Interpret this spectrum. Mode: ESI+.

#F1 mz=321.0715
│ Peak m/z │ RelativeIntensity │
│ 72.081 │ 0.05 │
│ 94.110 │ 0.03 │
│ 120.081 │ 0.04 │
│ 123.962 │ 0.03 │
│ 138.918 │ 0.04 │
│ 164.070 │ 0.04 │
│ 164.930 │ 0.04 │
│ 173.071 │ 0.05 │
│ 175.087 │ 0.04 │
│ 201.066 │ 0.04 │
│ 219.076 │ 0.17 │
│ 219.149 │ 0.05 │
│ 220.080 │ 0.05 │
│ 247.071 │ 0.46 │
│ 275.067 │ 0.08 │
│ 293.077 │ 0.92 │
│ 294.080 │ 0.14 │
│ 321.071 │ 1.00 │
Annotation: C14H13N2O7+; most likely C14H12N2O7 as [M+H]+. No structure assigned. Estimated probability 0.79. Elutes at 69 s.

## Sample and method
Sample origin: Homo sapiens
Acquired on: Q Exactive
Study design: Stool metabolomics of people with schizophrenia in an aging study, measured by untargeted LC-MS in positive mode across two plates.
This injection: method: positive mode, Q Exactive; clinical group: schizophrenia; material: stool
Title: Schizophrenia and aging study
Keywords: Metabolomics, Stool, LC/MS
